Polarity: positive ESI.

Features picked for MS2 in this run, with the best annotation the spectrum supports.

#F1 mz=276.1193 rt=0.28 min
84.0445   138 (C4H6NO+)
84.0809   259 (C5H10N+)
114.0664   168 (C4H8N3O+)
130.0502   111 (C5H8NO3+)
130.0866   110 (C6H12NO2+)
132.0771   104 (C4H10N3O2+)
148.0607   96 (C5H10NO4+)
258.1087   136 (C10H16N3O5+ (loss of H2O))
258.1335   120
276.1193   999 (C10H18N3O6+ (precursor))
What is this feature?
Tentative composition C10H18N3O6+. Class: Carboxylic acids and derivatives.

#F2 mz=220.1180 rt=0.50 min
60.0448   999 (C2H6NO+)
84.0809   185 (C5H10N+)
86.0965   896 (C5H12N+)
101.0598   160 (C5H9O2+)
112.0758   270
132.1022   765 (C6H14NO2+ (loss of C3H4O3))
156.1020   680 (C8H14NO2+ (loss of CH2O2 + H2O))
173.1287   674
174.1128   235 (C8H16NO3+ (loss of CH2O2))
202.1078   401 (C9H16NO4+ (loss of H2O))
Which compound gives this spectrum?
Level 3: related to the [M+H]+ ion of Ser-Ile, CCC(C)C(NC(=O)C(N)CO)C(=O)O, with +O -HN (+0.9840 Da). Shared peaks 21, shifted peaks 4. Likely C9H17NO5, observed as [M+H]+. Treat the relationship as a lead only.

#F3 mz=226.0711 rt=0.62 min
101.0598   185 (C5H9O2+)
103.0391   103 (C4H7O3+)
126.0552   230 (C6H8NO2+)
152.0707   251 (C8H10NO2+ (loss of C2H2O3))
163.0966   117
180.0657   839 (C9H10NO3+ (loss of CH2O2))
207.1131   144
208.0607   181 (C10H10NO4+ (loss of H2O))
209.0922   112
226.0710   999 (C10H12NO5+ (precursor))
Best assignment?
Likely formula C10H11NO5 ([M+H]+, ion C10H12NO5+).

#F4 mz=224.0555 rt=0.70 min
55.0547   281 (C4H7+)
101.0598   522
108.0444   999 (C6H6NO+)
124.0759   112 (C7H10NO+ (loss of C3O4))
126.0552   945 (C6H8NO2+ (loss of C4H2O3))
160.0395   112 (C9H6NO2+ (loss of CH2O2 + H2O))
178.0500   324 (C9H8NO3+ (loss of CH2O2))
206.0451   195 (C10H8NO4+ (loss of H2O))
207.1131   326
208.0971   115
Best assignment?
Likely formula C10H9NO5 ([M+H]+, ion C10H10NO5+).

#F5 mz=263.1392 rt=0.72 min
55.0547   186 (C4H7+)
59.0496   44 (C3H7O+)
70.0654   60 (C4H8N+)
83.0493   74 (C5H7O+)
101.0599   235 (C5H9O2+)
122.0715   175
163.0867   416 (C9H11N2O+)
164.9207   80
165.1024   615 (C9H13N2O+ (loss of C5H6O2))
263.1391   999 (C14H19N2O3+ (precursor))
What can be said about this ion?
Composition C14H19N2O3+; not identified further.

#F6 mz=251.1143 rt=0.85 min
69.0702   94 (C5H9+)
97.0649   295 (C6H9O+)
120.0808   117 (C8H10N+)
137.0461   999 (C5H5N4O+)
155.1068   107 (C9H15O2+ (loss of C2N4O))
166.0863   154 (C9H12NO2+ (loss of C2H3N3O))
192.0883   114
197.1178   224
215.1278   112
251.1139   834 (C11H15N4O3+ (precursor))
Which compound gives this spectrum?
Likely formula C11H14N4O3 ([M+H]+, ion C11H15N4O3+).

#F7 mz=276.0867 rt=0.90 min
84.0809   131
95.0492   73 (C6H7O+)
99.0442   70 (C5H7O2+)
109.0650   50 (C7H9O+)
127.0391   84 (C6H7O3+)
130.0502   93 (C5H8NO3+)
214.1436   78
258.0759   490 (C14H12NO4+ (loss of H2O))
259.0796   63
276.0865   999 (C14H14NO5+ (precursor))
Identity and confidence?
Tentative composition C14H14NO5+.

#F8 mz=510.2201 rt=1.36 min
57.0340   49 (C3H5O+)
85.0285   142 (C4H5O2+)
97.0285   97 (C5H5O2+)
115.0394   50 (C5H7O3+)
133.0497   77 (C5H9O4+)
181.0862   999 (C10H13O3+)
182.0896   137
199.0968   962 (C10H15O4+)
200.1007   102
295.1179   53
What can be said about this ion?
Likely formula C21H32O13 ([M+NH4]+, ion C21H36NO13+).

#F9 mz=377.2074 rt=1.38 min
84.0810   139 (C5H10N+)
198.1130   999 (C10H16NO3+)
202.1232   150 (C13H16NO+)
214.1230   398 (C14H16NO+)
232.1333   351 (C14H18NO2+)
236.1285   142 (C13H18NO3+)
250.1440   147 (C14H20NO3+)
359.1970   412 (C20H27N2O4+ (loss of H2O))
360.2007   104
377.2071   945 (C20H29N2O5+ (precursor))
Best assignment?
Likely formula C20H28N2O5 ([M+H]+, ion C20H29N2O5+).

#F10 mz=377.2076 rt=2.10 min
70.0654   307 (C4H8N+)
84.0809   411 (C5H10N+)
164.1071   264 (C10H14NO+)
181.0498   219 (C9H9O4+)
198.1129   685 (C10H16NO3+)
214.1228   323 (C14H16NO+)
220.1330   276 (C13H18NO2+)
323.1964   247 (C17H27N2O4+ (loss of C3H2O))
359.1962   420 (C20H27N2O4+ (loss of H2O))
377.2067   999 (C20H29N2O5+ (precursor))
Identity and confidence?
Likely formula C20H28N2O5 ([M+H]+, ion C20H29N2O5+).

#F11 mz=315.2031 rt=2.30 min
70.0655   183 (C4H8N+)
72.0811   100 (C4H10N+)
116.0708   109 (C5H10NO2+)
141.0914   448 (C8H13O2+)
149.0600   179 (C9H9O2+)
155.1181   138 (C8H15N2O+)
158.0923   148 (C6H12N3O2+)
175.1192   301 (C6H15N4O2+)
299.1028   161
315.2032   999 (C14H27N4O4+ (precursor))
Annotation?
Likely formula C14H26N4O4 ([M+H]+, ion C14H27N4O4+). Class: Carboxylic acids and derivatives.
Ranked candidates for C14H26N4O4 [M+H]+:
- CCCCC(=O)CCC(=O)NC(CCCNC(=N)N)C(=O)O (in silico) 0.17
- other 0.83

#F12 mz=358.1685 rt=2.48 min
70.0654   76 (C4H8N+)
72.0811   45 (C4H10N+)
84.0809   71 (C5H10N+)
86.0965   107 (C5H12N+)
153.0912   69 (C9H13O2+)
172.0603   58 (C7H10NO4+)
200.1401   47
312.1632   49 (C16H26NO3S+ (loss of CH2O2))
340.1578   185 (C17H26NO4S+ (loss of H2O))
358.1682   999 (C17H28NO5S+ (precursor))
Identity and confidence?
Precursor ion composition C17H28NO5S+; no structure assigned.

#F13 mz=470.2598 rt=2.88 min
67.0546   552 (C5H7+)
69.0338   606 (C4H5O+)
81.0700   968 (C6H9+)
85.0285   767 (C4H5O2+)
87.0441   564 (C4H7O2+)
97.0285   902 (C5H5O2+)
115.0391   999 (C5H7O3+)
123.1170   579 (C9H15+)
133.0499   807 (C5H9O4+)
145.0498   384 (C6H9O4+)
Identity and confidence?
Likely formula C20H36O11 ([M+NH4]+, ion C20H40NO11+).

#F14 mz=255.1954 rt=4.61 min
89.0598   204
95.0855   215 (C7H11+)
107.0857   999 (C8H11+)
109.1014   568 (C8H13+)
121.1014   211 (C9H13+)
137.0965   207 (C9H13O+)
153.0913   284 (C9H13O2+)
167.0858   447
181.0860   638
199.0968   188
What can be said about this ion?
Likely formula C15H26O3 ([M+H]+, ion C15H27O3+).

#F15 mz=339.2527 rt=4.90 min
90.9767   201
95.0856   173 (C7H11+)
151.1118   154 (C10H15O+)
259.1691   999 (C17H23O2+ (loss of C3H12O2))
303.2319   136 (C20H31O2+ (loss of 2 H2O))
305.1751   134
321.2417   270 (C20H33O3+ (loss of H2O))
322.2462   118
323.1848   126
339.2506   201 (C20H35O4+ (precursor))
Best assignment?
Likely formula C20H34O4 ([M+H]+, ion C20H35O4+).

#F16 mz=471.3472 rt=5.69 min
57.0704   639 (C4H9+)
64.9778   248
71.0858   503 (C5H11+)
85.1013   200 (C6H13+)
87.0441   162 (C4H7O2+)
89.0597   964
133.0862   379
189.1641   208 (C14H21+)
200.9527   332
471.3470   999 (C30H47O4+ (precursor))
Annotation?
Composition C30H47O4+; not identified further.
Ranked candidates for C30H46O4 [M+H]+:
- enoxolone, CC1(C(=O)O)CCC2(C)CCC3(C)C(=CC(=O)C4C5(C)CCC(O)C(C)(C)C5CCC43C)C2C1 0.11
- Koetjapic acid, C=C(C)C1CCC2(C)C(CC=C3C4CC(C)(C(=O)O)CCC4(C)CCC32C)C1(C)CCC(=O)O 0.09
- C=C(C)C1CCC2(C(=O)O)CCC3(C)C(CCC4C(C)(CCC(=O)O)C(C(=C)C)CCC43C)C12 0.06
- other 0.74

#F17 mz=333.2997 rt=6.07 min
57.0704   962 (C4H9+)
71.0858   999 (C5H11+)
72.0892   75
85.1013   696 (C6H13+)
89.0598   994
90.0629   56
133.0862   196
149.0600   156
150.0633   89
151.0966   497 (C6H15O4+)
Identity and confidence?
Composition C19H41O4+; not identified further. Class: Organooxygen compounds.

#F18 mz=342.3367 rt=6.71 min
69.0702   87 (C5H9+)
86.0965   137 (C5H12N+)
104.1071   999 (C5H14NO+)
105.0337   40
105.1105   66
163.0756   48
342.3369   195 (C21H44NO2+ (precursor))
What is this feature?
Likely formula C21H43NO2 ([M+H]+, ion C21H44NO2+).
Ranked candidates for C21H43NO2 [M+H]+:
- N-[(2R)-1-hydroxy-3-methylbutan-2-yl]hexadecanamide, CCCCCCCCCCCCCCCC(=O)NC(CO)C(C)C 0.30
- other 0.70
